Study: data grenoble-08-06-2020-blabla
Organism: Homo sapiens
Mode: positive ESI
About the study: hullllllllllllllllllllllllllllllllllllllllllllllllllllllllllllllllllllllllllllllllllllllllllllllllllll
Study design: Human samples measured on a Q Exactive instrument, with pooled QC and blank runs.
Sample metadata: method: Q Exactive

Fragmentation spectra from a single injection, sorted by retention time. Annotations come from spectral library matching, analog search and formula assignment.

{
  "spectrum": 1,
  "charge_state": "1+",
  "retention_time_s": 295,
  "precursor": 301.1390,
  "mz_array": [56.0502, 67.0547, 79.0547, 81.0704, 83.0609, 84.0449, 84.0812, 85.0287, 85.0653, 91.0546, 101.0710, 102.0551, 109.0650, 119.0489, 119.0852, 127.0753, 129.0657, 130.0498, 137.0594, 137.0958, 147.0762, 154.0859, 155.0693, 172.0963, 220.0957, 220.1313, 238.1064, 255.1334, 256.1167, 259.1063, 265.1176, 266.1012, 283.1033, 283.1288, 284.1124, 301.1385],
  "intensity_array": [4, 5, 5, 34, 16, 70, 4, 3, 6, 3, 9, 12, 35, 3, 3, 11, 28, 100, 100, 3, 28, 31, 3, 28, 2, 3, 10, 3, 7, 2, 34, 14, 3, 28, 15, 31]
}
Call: Likely formula C13H20N2O6 ([M+H]+, ion C13H21N2O6+). Class: Carboxylic acids and derivatives. Estimated probability 0.91.
Peak formulas, by exact mass: 301.1385 precursor; 283.1288 C13H19N2O5+ (H2O lost); 172.0963 C8H14NO3+; 154.0859 C8H12NO2+; 147.0762 C5H11N2O3+; 137.0594 C8H9O2+; 130.0498 C5H8NO3+; 129.0657 C5H9N2O2+; 127.0753 C7H11O2+; 109.0650 C7H9O+; 102.0551 C4H8NO2+; 101.0710 C4H9N2O+; 85.0653 C5H9O+; 84.0449 C4H6NO+; 83.0609 C4H7N2+; 81.0704 C6H9+; 79.0547 C6H7+; 67.0547 C5H7+

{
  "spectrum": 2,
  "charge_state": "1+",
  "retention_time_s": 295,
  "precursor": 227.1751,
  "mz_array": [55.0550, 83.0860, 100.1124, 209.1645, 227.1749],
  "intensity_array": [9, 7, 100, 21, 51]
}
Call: The ion is C12H23N2O2+. Estimated probability 1.00.
Peak formulas, by exact mass: 227.1749 precursor; 209.1645 C12H21N2O+ (H2O lost); 100.1124 C6H14N+; 83.0860 C6H11+; 55.0550 C4H7+

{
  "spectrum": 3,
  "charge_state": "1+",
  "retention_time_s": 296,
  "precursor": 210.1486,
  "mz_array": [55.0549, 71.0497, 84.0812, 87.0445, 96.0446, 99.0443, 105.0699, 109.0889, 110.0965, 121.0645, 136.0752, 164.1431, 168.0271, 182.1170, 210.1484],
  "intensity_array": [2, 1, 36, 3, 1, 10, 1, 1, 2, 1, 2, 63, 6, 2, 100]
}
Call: The ion is C12H20NO2+. Estimated probability 0.99.
Peak formulas, by exact mass: 210.1484 precursor; 164.1431 C11H18N+ (CH2O2 lost); 99.0443 C5H7O2+; 87.0445 C4H7O2+; 84.0812 C5H10N+

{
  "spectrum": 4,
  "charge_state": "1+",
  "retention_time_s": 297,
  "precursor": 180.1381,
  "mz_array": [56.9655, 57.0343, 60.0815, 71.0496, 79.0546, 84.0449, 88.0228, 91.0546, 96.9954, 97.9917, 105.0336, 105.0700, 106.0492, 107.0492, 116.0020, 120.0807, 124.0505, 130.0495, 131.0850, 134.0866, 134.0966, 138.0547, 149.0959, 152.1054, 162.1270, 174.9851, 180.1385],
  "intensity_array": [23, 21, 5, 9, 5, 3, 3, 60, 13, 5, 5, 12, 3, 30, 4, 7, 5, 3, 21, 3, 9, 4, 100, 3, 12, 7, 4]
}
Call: The ion is C11H18NO+. Class: Benzene and substituted derivatives. Estimated probability 0.99.
Peak formulas, by exact mass: 180.1385 precursor; 149.0959 C10H13O+ (CH5N lost); 134.0966 C9H12N+ (C2H6O lost); 131.0850 C10H11+ (CH7NO lost); 120.0807 C8H10N+ (C3H8O lost); 107.0492 C7H7O+ (C4H11N lost); 105.0700 C8H9+ (C3H9NO lost); 91.0546 C7H7+ (C4H11NO lost); 79.0546 C6H7+; 71.0496 C4H7O+; 60.0815 C3H10N+; 57.0343 C3H5O+

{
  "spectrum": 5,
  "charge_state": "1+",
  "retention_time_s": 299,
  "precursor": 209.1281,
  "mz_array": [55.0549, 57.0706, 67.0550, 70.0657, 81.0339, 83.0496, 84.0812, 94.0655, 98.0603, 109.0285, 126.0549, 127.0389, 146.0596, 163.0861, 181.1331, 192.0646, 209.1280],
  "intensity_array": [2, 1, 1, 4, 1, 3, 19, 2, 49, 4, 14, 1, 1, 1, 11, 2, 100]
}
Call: The ion is C11H17N2O2+. Estimated probability 0.93.
Peak formulas, by exact mass: 209.1280 precursor; 181.1331 C10H17N2O+ (CO lost); 126.0549 C6H8NO2+ (C5H9N lost); 109.0285 C6H5O2+; 98.0603 C5H8NO+; 84.0812 C5H10N+; 83.0496 C5H7O+; 70.0657 C4H8N+; 55.0549 C4H7+

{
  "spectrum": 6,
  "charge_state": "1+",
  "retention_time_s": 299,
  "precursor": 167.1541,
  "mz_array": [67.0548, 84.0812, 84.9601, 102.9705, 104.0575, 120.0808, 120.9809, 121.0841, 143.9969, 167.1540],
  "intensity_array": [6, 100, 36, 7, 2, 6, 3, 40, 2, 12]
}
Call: The ion is C10H19N2+. Estimated probability 0.99.
Peak formulas, by exact mass: 167.1540 precursor; 84.0812 C5H10N+ (C5H9N lost); 67.0548 C5H7+

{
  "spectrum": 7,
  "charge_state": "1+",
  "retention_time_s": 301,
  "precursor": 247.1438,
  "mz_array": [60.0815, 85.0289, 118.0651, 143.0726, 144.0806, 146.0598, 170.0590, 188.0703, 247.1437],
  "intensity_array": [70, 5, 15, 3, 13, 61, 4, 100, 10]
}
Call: Putatively Hypaphorine (C14H18N2O2, [M+H]+): C[N+](C)(C)C(Cc1c[nH]c2ccccc12)C(=O)[O-].
Peak formulas, by exact mass: 247.1437 precursor; 188.0703 C11H10NO2+ (C3H9N lost); 146.0598 C9H8NO+; 144.0806 C10H10N+; 118.0651 C8H8N+ from *c1c[nH]c2ccccc12; 60.0815 C3H10N+ protonated trimethylamine

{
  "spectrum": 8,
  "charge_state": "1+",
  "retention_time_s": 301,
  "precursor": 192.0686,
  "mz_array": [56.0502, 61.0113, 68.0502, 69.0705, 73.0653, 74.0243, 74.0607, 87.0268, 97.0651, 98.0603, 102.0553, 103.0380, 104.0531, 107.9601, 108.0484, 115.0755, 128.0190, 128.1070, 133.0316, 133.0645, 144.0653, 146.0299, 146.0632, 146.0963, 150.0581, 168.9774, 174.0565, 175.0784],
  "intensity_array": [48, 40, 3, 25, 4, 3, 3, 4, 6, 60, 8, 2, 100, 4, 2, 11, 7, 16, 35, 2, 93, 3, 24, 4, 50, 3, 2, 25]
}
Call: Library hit: N-acetyl-dl-methionine; C7H13NO3S; [M+H]+; CSCCC(NC(C)=O)C(=O)O. Could also be CCCC(=O)NC(CS)C(=O)O.
Peak formulas, by exact mass: 150.0581 C5H12NO2S+ (C2H2O lost); 146.0632 C6H12NOS+ (CH2O2 lost); 144.0653 C6H10NO3+ (CH4S lost); 133.0316 C5H9O2S+ (C2H5NO lost); 104.0531 C4H10NS+ (C3H4O3 lost); 102.0553 C4H8NO2+ (C3H6OS lost); 98.0603 C5H8NO+ (C2H6O2S lost); 87.0268 C4H7S+; 74.0607 C3H8NO+; 74.0243 C2H4NO2+; 68.0502 C4H6N+; 61.0113 C2H5S+; 56.0502 C3H6N+

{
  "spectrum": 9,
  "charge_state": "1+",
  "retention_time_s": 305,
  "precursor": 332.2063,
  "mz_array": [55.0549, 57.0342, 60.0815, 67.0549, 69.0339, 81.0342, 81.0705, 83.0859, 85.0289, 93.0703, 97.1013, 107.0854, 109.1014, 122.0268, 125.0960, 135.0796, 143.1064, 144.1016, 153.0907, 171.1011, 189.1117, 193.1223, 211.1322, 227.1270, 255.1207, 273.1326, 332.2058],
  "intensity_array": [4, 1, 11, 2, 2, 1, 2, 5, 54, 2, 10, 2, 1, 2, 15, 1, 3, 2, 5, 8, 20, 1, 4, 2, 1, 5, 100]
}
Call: [M+H]+ of CAR 9:1;O2, C16H29NO6 (rule-based lipid annotation).
Peak formulas, by exact mass: 332.2058 precursor; 189.1117 C9H17O4+; 171.1011 C9H15O3+; 153.0907 C9H13O2+; 144.1016 C7H14NO2+; 143.1064 C8H15O2+; 125.0960 C8H13O+; 107.0854 C8H11+; 97.1013 C7H13+; 85.0289 C4H5O2+; 83.0859 C6H11+; 60.0815 C3H10N+; 55.0549 C4H7+

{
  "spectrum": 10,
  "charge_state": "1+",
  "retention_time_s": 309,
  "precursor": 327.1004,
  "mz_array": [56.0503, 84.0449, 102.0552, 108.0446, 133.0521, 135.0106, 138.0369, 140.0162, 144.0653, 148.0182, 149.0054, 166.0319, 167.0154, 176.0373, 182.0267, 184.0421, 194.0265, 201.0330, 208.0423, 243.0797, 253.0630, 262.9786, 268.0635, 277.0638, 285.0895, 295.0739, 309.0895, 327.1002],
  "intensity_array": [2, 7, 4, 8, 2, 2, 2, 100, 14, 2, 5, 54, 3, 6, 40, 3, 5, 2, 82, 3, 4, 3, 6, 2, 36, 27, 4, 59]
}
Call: Likely formula C14H18N2O5S ([M+H]+, ion C14H19N2O5S+). Estimated probability 1.00.
Possible structures for C14H18N2O5S [M+H]+ (probability): COC(=O)C(CSc1cc(NC(C)=O)ccc1O)NC(C)=O (in silico) (22%); not listed (78%)
Peak formulas, by exact mass: 327.1002 precursor; 268.0635 C12H14NO4S+ (C2H5NO lost); 208.0423 C10H10NO2S+; 194.0265 C9H8NO2S+; 182.0267 C8H8NO2S+; 166.0319 C8H8NOS+; 149.0054 C8H5OS+; 144.0653 C6H10NO3+; 140.0162 C6H6NOS+; 108.0446 C6H6NO+; 102.0552 C4H8NO2+; 84.0449 C4H6NO+

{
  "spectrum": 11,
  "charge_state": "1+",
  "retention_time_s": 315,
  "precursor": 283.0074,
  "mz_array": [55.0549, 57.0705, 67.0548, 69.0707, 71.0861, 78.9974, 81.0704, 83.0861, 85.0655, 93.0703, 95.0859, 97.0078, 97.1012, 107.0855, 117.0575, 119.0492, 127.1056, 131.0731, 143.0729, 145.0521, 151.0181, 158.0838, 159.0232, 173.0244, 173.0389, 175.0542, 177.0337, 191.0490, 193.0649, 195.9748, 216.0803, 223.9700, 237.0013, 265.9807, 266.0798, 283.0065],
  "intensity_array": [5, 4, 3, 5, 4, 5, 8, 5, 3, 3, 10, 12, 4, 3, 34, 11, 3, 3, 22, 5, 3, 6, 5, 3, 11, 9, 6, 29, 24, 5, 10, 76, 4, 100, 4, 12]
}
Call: Likely formula C11H11BrN2O2 ([M+H]+, ion C11H12BrN2O2+). Estimated probability 0.92.
Possible structures for C11H11BrN2O2 [M+H]+ (probability): 5-Bromo-tryptophan, NC(Cc1c[nH]c2ccc(Br)cc12)C(=O)O (21%); 2-amino-3-(6-bromo-1H-indol-3-yl)propanoic acid, NC(Cc1c[nH]c2cc(Br)ccc12)C(=O)O (18%); not listed (61%)
Peak formulas, by exact mass: 283.0065 precursor; 265.9807 C11H9BrNO2+ (NH3 lost); 143.0729 C10H9N+•; 119.0492 C8H7O+; 117.0575 C8H7N+•; 95.0859 C7H11+; 81.0704 C6H9+; 69.0707 C5H9+; 57.0705 C4H9+; 55.0549 C4H7+

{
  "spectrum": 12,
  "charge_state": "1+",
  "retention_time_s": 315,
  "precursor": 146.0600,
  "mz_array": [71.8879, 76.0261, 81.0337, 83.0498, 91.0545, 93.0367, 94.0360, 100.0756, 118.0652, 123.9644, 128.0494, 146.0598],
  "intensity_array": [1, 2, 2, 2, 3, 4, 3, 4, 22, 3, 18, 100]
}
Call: The ion is C9H8NO+. Possibly formed in the source. Estimated probability 1.00.
Peak formulas, by exact mass: 146.0598 precursor; 128.0494 C9H6N+ (H2O lost); 118.0652 C8H8N+ (CO lost); 91.0545 C7H7+ (C2HNO lost); 81.0337 C5H5O+ (C4H3N lost)

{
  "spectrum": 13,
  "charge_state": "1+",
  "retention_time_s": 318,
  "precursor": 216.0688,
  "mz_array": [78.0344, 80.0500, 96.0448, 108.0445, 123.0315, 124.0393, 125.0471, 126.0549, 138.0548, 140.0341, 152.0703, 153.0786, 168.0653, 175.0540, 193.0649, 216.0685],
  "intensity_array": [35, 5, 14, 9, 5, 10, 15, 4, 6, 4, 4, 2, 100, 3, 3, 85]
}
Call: Tentative composition C9H14NO3S+. Another ion of the same compound would help confirm this. Estimated probability 0.87.
Peak formulas, by exact mass: 216.0685 precursor; 168.0653 C8H10NO3+ (CH4S lost); 152.0703 C8H10NO2+ (CH4OS lost); 138.0548 C7H8NO2+ (C2H6OS lost); 126.0549 C6H8NO2+ (C3H6OS lost); 125.0471 C6H7NO2+•; 124.0393 C6H6NO2+ (C3H8OS lost); 108.0445 C6H6NO+; 96.0448 C5H6NO+; 80.0500 C5H6N+; 78.0344 C5H4N+

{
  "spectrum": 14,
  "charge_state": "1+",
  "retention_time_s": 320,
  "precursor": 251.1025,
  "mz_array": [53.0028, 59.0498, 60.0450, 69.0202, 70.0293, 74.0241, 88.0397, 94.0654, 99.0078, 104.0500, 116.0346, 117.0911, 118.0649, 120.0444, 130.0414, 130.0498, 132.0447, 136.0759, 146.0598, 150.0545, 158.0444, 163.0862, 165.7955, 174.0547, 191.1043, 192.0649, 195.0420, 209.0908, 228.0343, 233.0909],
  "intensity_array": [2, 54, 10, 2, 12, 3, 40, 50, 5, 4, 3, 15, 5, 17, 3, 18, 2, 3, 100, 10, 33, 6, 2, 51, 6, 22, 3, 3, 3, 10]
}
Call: Level 3: C12H14N2O4 | [M+H]+ | CC(=O)NC(CC(=O)c1ccccc1N)C(=O)O or isomer.
Peak formulas, by exact mass: 174.0547 C10H8NO2+ (C2H7NO2 lost); 163.0862 C9H11N2O+ (C3H4O3 lost); 158.0444 C6H8NO4+ (C6H7N lost); 150.0545 C8H8NO2+; 146.0598 C9H8NO+; 136.0759 C8H10NO+; 132.0447 C8H6NO+; 130.0498 C5H8NO3+; 120.0444 C7H6NO+; 116.0346 C4H6NO3+; 104.0500 C7H6N+; 99.0078 C4H3O3+; 94.0654 C6H8N+; 88.0397 C3H6NO2+; 74.0241 C2H4NO2+; 70.0293 C3H4NO+; 60.0450 C2H6NO+

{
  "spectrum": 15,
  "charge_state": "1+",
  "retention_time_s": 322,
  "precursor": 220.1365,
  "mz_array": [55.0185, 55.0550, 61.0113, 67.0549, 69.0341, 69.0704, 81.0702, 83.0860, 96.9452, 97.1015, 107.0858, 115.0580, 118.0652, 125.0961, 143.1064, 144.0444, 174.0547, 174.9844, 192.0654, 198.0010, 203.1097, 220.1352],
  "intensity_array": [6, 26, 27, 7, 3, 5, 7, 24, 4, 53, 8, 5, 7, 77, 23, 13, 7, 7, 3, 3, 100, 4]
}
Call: The ion is C10H22NO2S+. Estimated probability 0.96.
Peak formulas, by exact mass: 220.1352 precursor; 203.1097 C10H19O2S+ (NH3 lost); 143.1064 C8H15O2+ (C2H7NS lost); 125.0961 C8H13O+ (C2H9NOS lost); 115.0580 C6H11S+; 107.0858 C8H11+; 97.1015 C7H13+; 83.0860 C6H11+; 81.0702 C6H9+; 69.0704 C5H9+; 67.0549 C5H7+; 61.0113 C2H5S+; 55.0550 C4H7+; 55.0185 C3H3O+

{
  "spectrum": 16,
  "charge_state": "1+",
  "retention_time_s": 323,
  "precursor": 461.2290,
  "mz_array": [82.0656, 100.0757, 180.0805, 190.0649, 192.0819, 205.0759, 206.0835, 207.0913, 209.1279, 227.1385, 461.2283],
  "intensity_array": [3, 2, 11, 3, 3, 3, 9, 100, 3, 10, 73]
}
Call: The ion is C25H29N6O3+. Estimated probability 0.97.
Peak formulas, by exact mass: 461.2283 precursor; 227.1385 C9H17N5O2+•; 207.0913 C14H11N2+; 180.0805 C13H10N+

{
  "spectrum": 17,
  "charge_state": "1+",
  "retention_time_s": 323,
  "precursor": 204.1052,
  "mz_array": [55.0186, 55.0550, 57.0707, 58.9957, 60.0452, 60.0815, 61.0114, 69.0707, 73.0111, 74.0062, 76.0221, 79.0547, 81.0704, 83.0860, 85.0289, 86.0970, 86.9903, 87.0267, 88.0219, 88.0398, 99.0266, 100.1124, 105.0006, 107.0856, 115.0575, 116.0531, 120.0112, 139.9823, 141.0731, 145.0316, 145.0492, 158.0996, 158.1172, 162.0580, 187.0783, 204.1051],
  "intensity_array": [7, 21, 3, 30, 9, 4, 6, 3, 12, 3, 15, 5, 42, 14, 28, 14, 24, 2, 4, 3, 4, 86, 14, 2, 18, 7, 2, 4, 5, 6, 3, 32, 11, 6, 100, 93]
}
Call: Likely formula C9H17NO2S ([M+H]+, ion C9H18NO2S+). Class: Carboxylic acids and derivatives. Estimated probability 0.98.
Possible structures for C9H17NO2S [M+H]+ (probability): 2-pentyl-1,3-thiazolidine-4-carboxylic acid, CCCCCC1NC(C(=O)O)CS1 (27%); 2-pentan-2-yl-1,3-thiazolidine-4-carboxylic acid, CCCC(C)C1NC(C(=O)O)CS1 (12%); CC(C)CCC1NC(C(=O)O)CS1 (in silico) (4%); CCC(C)CC1NC(C(=O)O)CS1 (in silico) (3%); not listed (54%)
Peak formulas, by exact mass: 204.1051 precursor; 187.0783 C9H15O2S+ (NH3 lost); 162.0580 C6H12NO2S+ (C3H6 lost); 158.1172 C8H16NO2+ (CH2S lost); 158.0996 C8H16NS+ (CH2O2 lost); 145.0316 C6H9O2S+ (C3H9N lost); 141.0731 C8H13S+ (CH5NO2 lost); 116.0531 C5H10NS+ (C4H8O2 lost); 115.0575 C6H11S+ (C3H7NO2 lost); 105.0006 C3H5O2S+ (C6H13N lost); 100.1124 C6H14N+; 86.9903 C3H3OS+; 86.0970 C5H12N+; 85.0289 C4H5O2+; 83.0860 C6H11+; 81.0704 C6H9+; 79.0547 C6H7+; 76.0221 C2H6NS+; 73.0111 C3H5S+; 61.0114 C2H5S+; 60.0815 C3H10N+; 60.0452 C2H6NO+; 58.9957 C2H3S+; 55.0550 C4H7+; 55.0186 C3H3O+

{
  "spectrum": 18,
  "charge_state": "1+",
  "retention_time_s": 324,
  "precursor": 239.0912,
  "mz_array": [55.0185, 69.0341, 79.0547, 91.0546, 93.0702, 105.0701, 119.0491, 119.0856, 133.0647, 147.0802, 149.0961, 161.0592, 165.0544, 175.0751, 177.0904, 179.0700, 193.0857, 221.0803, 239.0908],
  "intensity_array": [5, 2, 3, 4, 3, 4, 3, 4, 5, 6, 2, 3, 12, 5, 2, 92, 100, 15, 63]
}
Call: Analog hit: 7,8-dihydroxy-3,5,7-trimethyl-8H-isochromen-6-one | CC1=CC2=C(C)C(=O)C(C)(O)C(O)C2=CO1 | [M+H]+ | delta +15.9949 | +O. (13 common, 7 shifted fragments) Likely C12H14O5, observed as [M+H]+. The scaffold is a hypothesis.
Peak formulas, by exact mass: 239.0908 precursor; 221.0803 C12H13O4+ (H2O lost); 193.0857 C11H13O3+ (CH2O2 lost); 179.0700 C10H11O3+ (C2H4O2 lost); 175.0751 C11H11O2+ (CH2O2 + H2O lost); 161.0592 C10H9O2+ (C2H6O3 lost); 149.0961 C10H13O+ (C2H2O4 lost); 147.0802 C10H11O+ (C2H4O4 lost); 133.0647 C9H9O+; 119.0856 C9H11+; 119.0491 C8H7O+; 105.0701 C8H9+; 93.0702 C7H9+; 91.0546 C7H7+; 79.0547 C6H7+; 55.0185 C3H3O+
